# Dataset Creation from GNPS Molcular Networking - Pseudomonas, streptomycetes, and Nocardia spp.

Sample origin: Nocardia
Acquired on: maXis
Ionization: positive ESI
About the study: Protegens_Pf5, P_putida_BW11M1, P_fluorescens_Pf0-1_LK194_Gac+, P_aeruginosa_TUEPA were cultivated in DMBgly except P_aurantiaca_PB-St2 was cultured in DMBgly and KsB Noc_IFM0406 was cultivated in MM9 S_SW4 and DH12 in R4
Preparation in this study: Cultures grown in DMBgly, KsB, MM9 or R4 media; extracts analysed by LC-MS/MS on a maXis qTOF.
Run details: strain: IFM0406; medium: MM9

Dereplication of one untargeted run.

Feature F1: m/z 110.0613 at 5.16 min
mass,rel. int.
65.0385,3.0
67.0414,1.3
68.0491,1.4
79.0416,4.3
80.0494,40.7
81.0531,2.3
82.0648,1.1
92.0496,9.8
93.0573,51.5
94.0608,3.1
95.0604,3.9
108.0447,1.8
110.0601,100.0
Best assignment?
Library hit: 3-pyridinemethanol; C6H7NO; [M+H]+; OCc1cccnc1.
Peaks:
65.0385 C5H5+ (CH3NO lost)
80.0494 C5H6N+ (CH2O lost)
92.0496 C6H6N+ (H2O lost)
93.0573 C6H7N+•
110.0601 precursor

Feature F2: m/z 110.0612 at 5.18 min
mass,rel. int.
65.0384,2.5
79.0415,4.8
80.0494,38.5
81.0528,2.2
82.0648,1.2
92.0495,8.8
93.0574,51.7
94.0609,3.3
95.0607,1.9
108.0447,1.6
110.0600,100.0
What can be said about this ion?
[M+H]+ of 3-pyridinemethanol (C6H7NO); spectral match. c1(CO)cccnc1 No standard was run, so an isomer is possible.
Peaks:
65.0384 C5H5+ (CH3NO lost)
80.0494 C5H6N+ (CH2O lost)
92.0495 C6H6N+ (H2O lost)
93.0574 C6H7N+•
110.0600 precursor

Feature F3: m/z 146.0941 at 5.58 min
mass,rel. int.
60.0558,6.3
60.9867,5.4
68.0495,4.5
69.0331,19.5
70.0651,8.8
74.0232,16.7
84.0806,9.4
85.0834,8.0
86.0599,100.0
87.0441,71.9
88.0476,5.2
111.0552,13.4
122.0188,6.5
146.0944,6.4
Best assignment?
C5H12N3O2+; most likely C5H11N3O2 as [M+H]+. No structure assigned.
Ranked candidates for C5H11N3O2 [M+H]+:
0.37 4-guanidinobutanoic acid, NC(N)=NCCCC(=O)O
0.09 4-(hydrazinylmethylideneamino)butanoic acid, NN=CNCCCC(=O)O
0.54 other
Peaks:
68.0495 C4H6N+ (CH6N2O2 lost)
69.0331 C4H5O+ (CH7N3O lost)
70.0651 C4H8N+ (CH4N2O2 lost)
74.0232 C2H4NO2+ (C3H8N2 lost)
86.0599 C4H8NO+ (CH4N2O lost)
87.0441 C4H7O2+ (CH5N3 lost)
111.0552 C5H7N2O+ (H2O + NH3 lost)

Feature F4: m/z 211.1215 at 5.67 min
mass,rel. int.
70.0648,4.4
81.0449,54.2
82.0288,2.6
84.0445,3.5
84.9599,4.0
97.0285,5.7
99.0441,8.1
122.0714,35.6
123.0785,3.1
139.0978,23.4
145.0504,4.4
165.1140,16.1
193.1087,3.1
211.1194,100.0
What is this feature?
C9H15N4O2+; most likely C9H14N4O2 as [M+H]+. No structure assigned.
Ranked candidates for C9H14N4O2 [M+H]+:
0.19 Cc1ncc(CNC(=O)C(C)O)c(N)n1 (in silico)
0.81 other
Peaks:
70.0648 C4H8N+ (C5H7N3O2 lost)
81.0449 C4H5N2+ (C5H10N2O2 lost)
82.0288 C4H4NO+ (C5H11N3O lost)
84.0445 C4H6NO+ (C5H9N3O lost)
97.0285 C5H5O2+ (C4H10N4 lost)
99.0441 C5H7O2+ (C4H8N4 lost)
122.0714 C6H8N3+ (C3H7NO2 lost)
139.0978 C6H11N4+ (C3H4O2 lost)
145.0504 C7H5N4+ (C2H10O2 lost)
165.1140 C8H13N4+ (CH2O2 lost)
193.1087 C9H13N4O+ (H2O lost)
211.1194 precursor

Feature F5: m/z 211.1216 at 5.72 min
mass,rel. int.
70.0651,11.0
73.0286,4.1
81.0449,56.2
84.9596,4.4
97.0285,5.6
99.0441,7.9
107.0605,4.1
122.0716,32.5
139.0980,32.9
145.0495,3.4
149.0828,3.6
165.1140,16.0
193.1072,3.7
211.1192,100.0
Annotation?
C9H15N4O2+; most likely C9H14N4O2 as [M+H]+. No structure assigned.
Ranked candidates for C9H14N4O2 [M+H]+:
0.19 Cc1ncc(CNC(=O)C(C)O)c(N)n1 (in silico)
0.81 other
Peaks:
70.0651 C4H8N+ (C5H7N3O2 lost)
73.0286 C3H5O2+ (C6H10N4 lost)
81.0449 C4H5N2+ (C5H10N2O2 lost)
97.0285 C5H5O2+ (C4H10N4 lost)
99.0441 C5H7O2+ (C4H8N4 lost)
107.0605 C6H7N2+ (C3H8N2O2 lost)
122.0716 C6H8N3+ (C3H7NO2 lost)
139.0980 C6H11N4+ (C3H4O2 lost)
149.0828 C7H9N4+ (C2H6O2 lost)
165.1140 C8H13N4+ (CH2O2 lost)
193.1072 C9H13N4O+ (H2O lost)
211.1192 precursor

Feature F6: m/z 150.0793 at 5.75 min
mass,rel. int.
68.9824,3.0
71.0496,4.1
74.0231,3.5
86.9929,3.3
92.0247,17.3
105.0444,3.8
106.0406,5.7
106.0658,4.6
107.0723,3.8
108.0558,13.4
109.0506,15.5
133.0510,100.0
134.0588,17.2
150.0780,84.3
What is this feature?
C6H8N5+; most likely C6H7N5 as [M+H]+. No structure assigned.
Ranked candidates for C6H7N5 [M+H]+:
0.13 2-methyl-9H-purin-6-amine, Cc1nc(N)c2nc[nH]c2n1
0.87 other
Peaks:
92.0247 C4H2N3+ (C2H6N2 lost)
106.0406 C5H4N3+ (CH4N2 lost)
108.0558 C5H6N3+ (CH2N2 lost)
109.0506 C4H5N4+ (C2H3N lost)
133.0510 C6H5N4+ (NH3 lost)
134.0588 C6H6N4+•
150.0780 precursor

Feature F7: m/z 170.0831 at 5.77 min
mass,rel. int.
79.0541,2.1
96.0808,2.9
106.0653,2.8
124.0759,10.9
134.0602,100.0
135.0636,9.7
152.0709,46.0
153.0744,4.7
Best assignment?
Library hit: pyridoxine; C8H11NO3; [M+H]+; n1cc(CO)c(CO)c(O)c1C.
Peaks:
79.0541 C6H7+ (C2H5NO3 lost)
96.0808 C6H10N+ (C2H2O3 lost)
106.0653 C7H8N+ (CH2O2 + H2O lost)
124.0759 C7H10NO+ (CH2O2 lost)
134.0602 C8H8NO+ (2 H2O lost)
152.0709 C8H10NO2+ (H2O lost)

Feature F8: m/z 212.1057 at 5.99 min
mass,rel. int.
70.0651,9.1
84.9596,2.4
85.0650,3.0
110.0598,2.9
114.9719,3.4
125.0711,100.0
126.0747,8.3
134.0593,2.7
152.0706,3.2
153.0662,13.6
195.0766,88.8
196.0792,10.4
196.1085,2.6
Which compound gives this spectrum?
C9H14N3O3+; most likely C9H13N3O3 as [M+H]+. No structure assigned. Likely class: Carboxylic acids and derivatives.
Ranked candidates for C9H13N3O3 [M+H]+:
0.21 NC(=O)CC1NC(=O)C2CCCN2C1=O (in silico)
0.79 other
Peaks:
70.0651 C4H8N+ (C5H6N2O3 lost)
125.0711 C6H9N2O+ (C3H5NO2 lost)
153.0662 C7H9N2O2+ (C2H5NO lost)
195.0766 C9H11N2O3+ (NH3 lost)

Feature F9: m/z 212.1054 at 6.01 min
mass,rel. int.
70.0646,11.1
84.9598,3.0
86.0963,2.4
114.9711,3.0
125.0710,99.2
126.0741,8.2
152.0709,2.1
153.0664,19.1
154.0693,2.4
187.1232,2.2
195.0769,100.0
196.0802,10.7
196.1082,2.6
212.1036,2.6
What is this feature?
C9H14N3O3+; most likely C9H13N3O3 as [M+H]+. No structure assigned. Likely class: Carboxylic acids and derivatives.
Ranked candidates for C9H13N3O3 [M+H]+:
0.21 NC(=O)CC1NC(=O)C2CCCN2C1=O (in silico)
0.79 other
Peaks:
70.0646 C4H8N+ (C5H6N2O3 lost)
125.0710 C6H9N2O+ (C3H5NO2 lost)
153.0664 C7H9N2O2+ (C2H5NO lost)
195.0769 C9H11N2O3+ (NH3 lost)
212.1036 precursor

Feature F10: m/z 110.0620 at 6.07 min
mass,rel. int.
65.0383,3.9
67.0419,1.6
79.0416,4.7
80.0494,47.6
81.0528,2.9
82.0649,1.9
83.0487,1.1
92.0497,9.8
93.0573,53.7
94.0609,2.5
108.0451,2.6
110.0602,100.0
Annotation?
[M+H]+, C6H7NO, OCc1cccnc1, 3-pyridinemethanol [level 2].
Peaks:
65.0383 C5H5+ (CH3NO lost)
80.0494 C5H6N+ (CH2O lost)
92.0497 C6H6N+ (H2O lost)
93.0573 C6H7N+•
110.0602 precursor

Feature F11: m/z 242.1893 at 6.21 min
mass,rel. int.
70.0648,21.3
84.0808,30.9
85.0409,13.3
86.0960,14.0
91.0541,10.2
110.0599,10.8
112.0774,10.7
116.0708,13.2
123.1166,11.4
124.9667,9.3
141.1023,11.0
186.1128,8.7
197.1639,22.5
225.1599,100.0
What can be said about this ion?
Formula only (level 4): C12H23N3O2, [M+H]+.
Peaks:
70.0648 C4H8N+ (C8H16N2O2 lost)
84.0808 C5H10N+ (C7H14N2O2 lost)
86.0960 C5H12N+ (C7H12N2O2 lost)
91.0541 C7H7+ (C5H17N3O2 lost)
110.0599 C6H8NO+ (C6H16N2O lost)
116.0708 C5H10NO2+ (C7H14N2 lost)
123.1166 C9H15+ (C3H9N3O2 lost)
141.1023 C7H13N2O+ (C5H11NO lost)
197.1639 C11H21N2O+ (CH3NO lost)
225.1599 C12H21N2O2+ (NH3 lost)

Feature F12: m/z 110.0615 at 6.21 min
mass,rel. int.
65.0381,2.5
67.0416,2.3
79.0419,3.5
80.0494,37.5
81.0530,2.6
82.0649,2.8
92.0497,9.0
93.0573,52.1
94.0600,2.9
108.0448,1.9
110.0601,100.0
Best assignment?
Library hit: 3-pyridinemethanol; C6H7NO; [M+H]+; OCc1cccnc1.
Peaks:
65.0381 C5H5+ (CH3NO lost)
80.0494 C5H6N+ (CH2O lost)
92.0497 C6H6N+ (H2O lost)
93.0573 C6H7N+•
110.0601 precursor

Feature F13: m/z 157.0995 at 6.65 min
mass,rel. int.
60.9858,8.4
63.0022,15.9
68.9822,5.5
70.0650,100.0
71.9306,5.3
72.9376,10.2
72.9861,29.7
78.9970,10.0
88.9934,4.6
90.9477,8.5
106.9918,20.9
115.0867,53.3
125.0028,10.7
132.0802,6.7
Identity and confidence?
C7H13N2O2+; most likely C7H12N2O2 as [M+H]+. No structure assigned.
Peaks:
70.0650 C4H8N+ (C3H5NO2 lost)
115.0867 C5H11N2O+ (C2H2O lost)

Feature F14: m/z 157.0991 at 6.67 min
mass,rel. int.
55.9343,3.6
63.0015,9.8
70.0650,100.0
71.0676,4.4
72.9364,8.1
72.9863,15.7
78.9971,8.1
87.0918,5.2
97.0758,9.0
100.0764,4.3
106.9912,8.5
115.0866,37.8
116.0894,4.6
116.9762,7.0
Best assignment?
C7H13N2O2+; most likely C7H12N2O2 as [M+H]+. No structure assigned.
Peaks:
70.0650 C4H8N+ (C3H5NO2 lost)
87.0918 C4H11N2+ (C3H2O2 lost)
97.0758 C5H9N2+ (C2H4O2 lost)
100.0764 C5H10NO+ (C2H3NO lost)
115.0866 C5H11N2O+ (C2H2O lost)

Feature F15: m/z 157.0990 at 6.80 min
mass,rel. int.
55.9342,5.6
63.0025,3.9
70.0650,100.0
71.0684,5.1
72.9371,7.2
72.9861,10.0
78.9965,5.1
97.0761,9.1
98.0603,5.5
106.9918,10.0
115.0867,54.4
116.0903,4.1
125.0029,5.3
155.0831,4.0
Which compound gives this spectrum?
C7H13N2O2+; most likely C7H12N2O2 as [M+H]+. No structure assigned.
Peaks:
70.0650 C4H8N+ (C3H5NO2 lost)
97.0761 C5H9N2+ (C2H4O2 lost)
98.0603 C5H8NO+ (C2H5NO lost)
115.0867 C5H11N2O+ (C2H2O lost)

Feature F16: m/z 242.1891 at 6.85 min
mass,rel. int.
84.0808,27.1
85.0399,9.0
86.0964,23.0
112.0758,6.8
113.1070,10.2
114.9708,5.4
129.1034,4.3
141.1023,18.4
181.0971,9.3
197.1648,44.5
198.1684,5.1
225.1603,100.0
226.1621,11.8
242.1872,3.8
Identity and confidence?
C12H24N3O2+; most likely C12H23N3O2 as [M+H]+. No structure assigned.
Ranked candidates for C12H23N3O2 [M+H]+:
0.23 3-(4-aminobutyl)-6-(2-methylpropyl)piperazine-2,5-dione, CC(C)CC1NC(=O)C(CCCCN)NC1=O
0.10 3-(4-aminobutyl)-6-[(2S)-butan-2-yl]piperazine-2,5-dione, CCC(C)C1NC(=O)C(CCCCN)NC1=O (in silico)
0.67 other
Peaks:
84.0808 C5H10N+ (C7H14N2O2 lost)
85.0399 C3H5N2O+ (C9H19NO lost)
86.0964 C5H12N+ (C7H12N2O2 lost)
112.0758 C6H10NO+ (C6H14N2O lost)
113.1070 C6H13N2+ (C6H11NO2 lost)
129.1034 C6H13N2O+ (C6H11NO lost)
141.1023 C7H13N2O+ (C5H11NO lost)
197.1648 C11H21N2O+ (CH3NO lost)
225.1603 C12H21N2O2+ (NH3 lost)
242.1872 precursor

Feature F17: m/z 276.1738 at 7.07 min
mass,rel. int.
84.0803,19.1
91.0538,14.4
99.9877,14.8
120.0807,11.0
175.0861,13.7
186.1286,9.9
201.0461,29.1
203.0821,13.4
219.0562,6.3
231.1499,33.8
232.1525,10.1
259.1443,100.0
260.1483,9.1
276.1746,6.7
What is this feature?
The ion is C15H22N3O2+.
Ranked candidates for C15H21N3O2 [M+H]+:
0.22 3-(4-aminobutyl)-6-benzylpiperazine-2,5-dione, NCCCCC1NC(=O)C(Cc2ccccc2)NC1=O
0.78 other
Peaks:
84.0803 C5H10N+ (C10H12N2O2 lost)
91.0538 C7H7+ (C8H15N3O2 lost)
120.0807 C8H10N+ (C7H12N2O2 lost)
175.0861 C10H11N2O+ (C5H11NO lost)
186.1286 C13H16N+ (C2H6N2O2 lost)
203.0821 C11H11N2O2+ (C4H11N lost)
231.1499 C14H19N2O+ (CH3NO lost)
259.1443 C15H19N2O2+ (NH3 lost)

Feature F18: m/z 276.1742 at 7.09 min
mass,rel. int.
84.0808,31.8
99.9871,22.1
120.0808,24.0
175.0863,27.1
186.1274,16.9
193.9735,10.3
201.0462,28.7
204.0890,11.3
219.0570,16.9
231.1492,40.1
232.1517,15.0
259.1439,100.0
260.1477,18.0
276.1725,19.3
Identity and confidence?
The ion is C15H22N3O2+.
Ranked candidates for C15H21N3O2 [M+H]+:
0.22 3-(4-aminobutyl)-6-benzylpiperazine-2,5-dione, NCCCCC1NC(=O)C(Cc2ccccc2)NC1=O
0.78 other
Peaks:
84.0808 C5H10N+ (C10H12N2O2 lost)
120.0808 C8H10N+ (C7H12N2O2 lost)
175.0863 C10H11N2O+ (C5H11NO lost)
186.1274 C13H16N+ (C2H6N2O2 lost)
204.0890 C11H12N2O2+•
231.1492 C14H19N2O+ (CH3NO lost)
259.1439 C15H19N2O2+ (NH3 lost)
276.1725 precursor

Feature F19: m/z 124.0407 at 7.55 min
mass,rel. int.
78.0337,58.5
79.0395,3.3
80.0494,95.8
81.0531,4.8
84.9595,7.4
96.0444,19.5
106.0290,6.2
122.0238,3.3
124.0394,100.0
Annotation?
Level 2: nicotinic acid | C6H5NO2 | [M+H]+ | O=C(O)c1cccnc1 No standard was run, so an isomer is possible.
Peaks:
78.0337 C5H4N+ (CH2O2 lost)
80.0494 C5H6N+ (CO2 lost)
96.0444 C5H6NO+ (CO lost)
106.0290 C6H4NO+ (H2O lost)
124.0394 precursor

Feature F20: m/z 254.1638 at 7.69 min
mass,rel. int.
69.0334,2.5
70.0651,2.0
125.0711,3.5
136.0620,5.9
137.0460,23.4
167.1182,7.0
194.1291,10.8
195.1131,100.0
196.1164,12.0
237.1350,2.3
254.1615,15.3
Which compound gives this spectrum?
C11H20N5O2+; most likely C11H19N5O2 as [M+H]+. No structure assigned.
Ranked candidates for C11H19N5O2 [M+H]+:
0.42 Verpacamide A, NC(N)=NCCCC1NC(=O)C2CCCN2C1=O
0.58 other
Peaks:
136.0620 C5H6N5+ (C6H14O2 lost)
137.0460 C5H5N4O+ (C6H15NO lost)
167.1182 C9H15N2O+ (C2H5N3O lost)
194.1291 C10H16N3O+ (CH4N2O lost)
195.1131 C10H15N2O2+ (CH5N3 lost)
254.1615 precursor

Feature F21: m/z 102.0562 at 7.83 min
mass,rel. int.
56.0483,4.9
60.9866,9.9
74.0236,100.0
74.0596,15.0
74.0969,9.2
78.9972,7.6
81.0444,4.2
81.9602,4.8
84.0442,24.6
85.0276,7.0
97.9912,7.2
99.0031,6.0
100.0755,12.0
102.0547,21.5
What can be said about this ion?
The ion is C4H8NO2+. Possibly formed in the source.
Peaks:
74.0236 C2H4NO2+ (C2H4 lost)
74.0596 C3H8NO+ (CO lost)
84.0442 C4H6NO+ (H2O lost)
85.0276 C4H5O2+ (NH3 lost)
102.0547 precursor

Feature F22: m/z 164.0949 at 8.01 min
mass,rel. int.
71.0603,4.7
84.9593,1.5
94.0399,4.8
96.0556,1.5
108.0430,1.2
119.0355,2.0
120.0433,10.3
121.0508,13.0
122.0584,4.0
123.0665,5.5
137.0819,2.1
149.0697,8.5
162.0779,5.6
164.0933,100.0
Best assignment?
Neutral formula C7H9N5 ([M+H]+); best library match 6-dimethylaminopurine, SMILES c12[nH]cnc1ncnc2N(C)C.
Peaks:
71.0603 C3H7N2+ (C4H3N3 lost)
94.0399 C4H4N3+ (C3H6N2 lost)
96.0556 C4H6N3+ (C3H4N2 lost)
120.0433 C5H4N4+•
121.0508 C5H5N4+ (C2H5N lost)
122.0584 C5H6N4+•
123.0665 C5H7N4+ (C2H3N lost)
149.0697 C6H7N5+•
164.0933 precursor

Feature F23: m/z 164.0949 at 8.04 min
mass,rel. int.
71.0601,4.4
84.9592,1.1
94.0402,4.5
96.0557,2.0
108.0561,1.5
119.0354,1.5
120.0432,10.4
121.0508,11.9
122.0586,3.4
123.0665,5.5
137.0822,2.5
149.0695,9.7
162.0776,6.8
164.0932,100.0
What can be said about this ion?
C7H9N5, seen as [M+H]+. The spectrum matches 6-dimethylaminopurine, c1(N(C)C)ncnc2nc[nH]c12 (MSI level 2).
Peaks:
71.0601 C3H7N2+ (C4H3N3 lost)
94.0402 C4H4N3+ (C3H6N2 lost)
96.0557 C4H6N3+ (C3H4N2 lost)
120.0432 C5H4N4+•
121.0508 C5H5N4+ (C2H5N lost)
122.0586 C5H6N4+•
123.0665 C5H7N4+ (C2H3N lost)
149.0695 C6H7N5+•
164.0932 precursor

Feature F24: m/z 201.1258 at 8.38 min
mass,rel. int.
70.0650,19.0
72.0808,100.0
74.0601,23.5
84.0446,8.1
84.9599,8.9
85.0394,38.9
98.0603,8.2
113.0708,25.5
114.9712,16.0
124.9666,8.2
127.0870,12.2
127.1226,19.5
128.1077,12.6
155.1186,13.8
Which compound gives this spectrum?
C9H17N2O3+; most likely C9H16N2O3 as [M+H]+. No structure assigned.
Ranked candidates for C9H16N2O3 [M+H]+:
0.14 3-[(1R)-1-hydroxyethyl]-6-propan-2-ylpiperazine-2,5-dione, CC(C)C1NC(=O)C(C(C)O)NC1=O
0.86 other
Peaks:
70.0650 C4H8N+ (C5H9NO3 lost)
72.0808 C4H10N+ (C5H7NO3 lost)
74.0601 C3H8NO+ (C6H9NO2 lost)
84.0446 C4H6NO+ (C5H11NO2 lost)
85.0394 C3H5N2O+ (C6H12O2 lost)
98.0603 C5H8NO+ (C4H9NO2 lost)
113.0708 C5H9N2O+ (C4H8O2 lost)
127.0870 C6H11N2O+ (C3H6O2 lost)
127.1226 C7H15N2+ (C2H2O3 lost)
128.1077 C7H14NO+ (C2H3NO2 lost)
155.1186 C8H15N2O+ (CH2O2 lost)

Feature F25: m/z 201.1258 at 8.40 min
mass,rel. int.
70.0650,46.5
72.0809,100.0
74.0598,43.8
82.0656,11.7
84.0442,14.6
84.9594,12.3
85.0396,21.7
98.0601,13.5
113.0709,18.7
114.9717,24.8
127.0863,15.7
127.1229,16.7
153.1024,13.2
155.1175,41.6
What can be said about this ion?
C9H17N2O3+; most likely C9H16N2O3 as [M+H]+. No structure assigned.
Ranked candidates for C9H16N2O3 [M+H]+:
0.14 3-[(1R)-1-hydroxyethyl]-6-propan-2-ylpiperazine-2,5-dione, CC(C)C1NC(=O)C(C(C)O)NC1=O
0.86 other
Peaks:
70.0650 C4H8N+ (C5H9NO3 lost)
72.0809 C4H10N+ (C5H7NO3 lost)
74.0598 C3H8NO+ (C6H9NO2 lost)
82.0656 C5H8N+ (C4H9NO3 lost)
84.0442 C4H6NO+ (C5H11NO2 lost)
85.0396 C3H5N2O+ (C6H12O2 lost)
98.0601 C5H8NO+ (C4H9NO2 lost)
113.0709 C5H9N2O+ (C4H8O2 lost)
127.0863 C6H11N2O+ (C3H6O2 lost)
127.1229 C7H15N2+ (C2H2O3 lost)
153.1024 C8H13N2O+ (CH4O2 lost)
155.1175 C8H15N2O+ (CH2O2 lost)

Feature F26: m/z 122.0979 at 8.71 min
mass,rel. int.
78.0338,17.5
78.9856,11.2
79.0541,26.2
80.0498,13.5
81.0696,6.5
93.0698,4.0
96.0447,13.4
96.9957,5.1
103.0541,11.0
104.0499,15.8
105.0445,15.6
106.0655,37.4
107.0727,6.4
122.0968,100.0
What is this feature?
C8H12N+; most likely C8H11N as [M+H]+. No structure assigned.
Ranked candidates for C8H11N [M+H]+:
0.09 5-Ethyl-2-methylpyridine, CCc1ccc(C)nc1
0.05 N,N-Dimethylaniline, CN(C)c1ccccc1
0.04 2,5-Xylidine, Cc1ccc(C)c(N)c1
0.82 other
Peaks:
78.0338 C5H4N+ (C3H8 lost)
79.0541 C6H7+ (C2H5N lost)
80.0498 C5H6N+ (C3H6 lost)
81.0696 C6H9+ (C2H3N lost)
93.0698 C7H9+ (CH3N lost)
106.0655 C7H8N+ (CH4 lost)
107.0727 C7H9N+•
122.0968 precursor

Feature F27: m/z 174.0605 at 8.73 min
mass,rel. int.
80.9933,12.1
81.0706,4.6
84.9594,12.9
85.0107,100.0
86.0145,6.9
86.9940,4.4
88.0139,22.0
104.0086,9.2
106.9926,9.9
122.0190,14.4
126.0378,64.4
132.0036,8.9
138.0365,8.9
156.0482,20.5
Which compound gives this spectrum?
C7H12NO2S+; most likely C7H11NO2S as [M+H]+. No structure assigned.
Ranked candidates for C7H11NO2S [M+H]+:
0.31 2-[2-(2-hydroxyethyl)-1,3-thiazol-4-yl]ethanol, OCCc1csc(CCO)n1
0.03 1-[2-(2-hydroxyethyl)-1,3-thiazol-4-yl]ethanol, CC(O)c1csc(CCO)n1
0.66 other
Peaks:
81.0706 C6H9+ (CH3NO2S lost)
85.0107 C4H5S+ (C3H7NO2 lost)
122.0190 C7H6S+•
126.0378 C6H8NS+ (CH4O2 lost)
138.0365 C7H8NS+ (2 H2O lost)
156.0482 C7H10NOS+ (H2O lost)

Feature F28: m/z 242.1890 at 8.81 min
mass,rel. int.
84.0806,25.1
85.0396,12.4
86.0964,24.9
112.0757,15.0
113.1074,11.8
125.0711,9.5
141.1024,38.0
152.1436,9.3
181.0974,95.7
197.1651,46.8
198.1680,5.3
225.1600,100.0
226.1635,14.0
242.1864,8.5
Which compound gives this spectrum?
C12H24N3O2+; most likely C12H23N3O2 as [M+H]+. No structure assigned.
Ranked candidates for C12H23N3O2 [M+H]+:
0.25 3-(4-aminobutyl)-6-(2-methylpropyl)piperazine-2,5-dione, CC(C)CC1NC(=O)C(CCCCN)NC1=O
0.06 3-(4-aminobutyl)-6-[(2S)-butan-2-yl]piperazine-2,5-dione, CCC(C)C1NC(=O)C(CCCCN)NC1=O (in silico)
0.69 other
Peaks:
84.0806 C5H10N+ (C7H14N2O2 lost)
85.0396 C3H5N2O+ (C9H19NO lost)
86.0964 C5H12N+ (C7H12N2O2 lost)
112.0757 C6H10NO+ (C6H14N2O lost)
113.1074 C6H13N2+ (C6H11NO2 lost)
125.0711 C6H9N2O+ (C6H15NO lost)
141.1024 C7H13N2O+ (C5H11NO lost)
152.1436 C10H18N+ (C2H6N2O2 lost)
197.1651 C11H21N2O+ (CH3NO lost)
225.1600 C12H21N2O2+ (NH3 lost)
242.1864 precursor

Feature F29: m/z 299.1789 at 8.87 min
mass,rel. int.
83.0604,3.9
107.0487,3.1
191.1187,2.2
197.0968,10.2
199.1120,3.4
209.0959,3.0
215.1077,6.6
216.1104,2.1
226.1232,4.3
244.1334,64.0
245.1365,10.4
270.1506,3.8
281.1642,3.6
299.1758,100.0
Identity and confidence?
The ion is C18H23N2O2+.
Peaks:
83.0604 C4H7N2+
107.0487 C7H7O+ (C11H16N2O lost)
197.0968 C14H13O+ (C4H10N2O lost)
199.1120 C14H15O+ (C4H8N2O lost)
209.0959 C15H13O+ (C3H10N2O lost)
215.1077 C14H15O2+ (C4H8N2 lost)
226.1232 C15H16NO+ (C3H7NO lost)
244.1334 C15H18NO2+ (C3H5N lost)
270.1506 C17H20NO2+ (CH3N lost)
281.1642 C18H21N2O+ (H2O lost)
299.1758 precursor

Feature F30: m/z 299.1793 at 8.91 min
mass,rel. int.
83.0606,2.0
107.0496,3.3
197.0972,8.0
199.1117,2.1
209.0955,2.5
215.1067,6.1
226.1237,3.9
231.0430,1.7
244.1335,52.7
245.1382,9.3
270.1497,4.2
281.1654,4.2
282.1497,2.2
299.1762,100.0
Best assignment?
The ion is C18H23N2O2+.
Peaks:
107.0496 C7H7O+ (C11H16N2O lost)
197.0972 C14H13O+ (C4H10N2O lost)
209.0955 C15H13O+ (C3H10N2O lost)
215.1067 C14H15O2+ (C4H8N2 lost)
226.1237 C15H16NO+ (C3H7NO lost)
244.1335 C15H18NO2+ (C3H5N lost)
270.1497 C17H20NO2+ (CH3N lost)
281.1654 C18H21N2O+ (H2O lost)
282.1497 C18H20NO2+ (NH3 lost)
299.1762 precursor
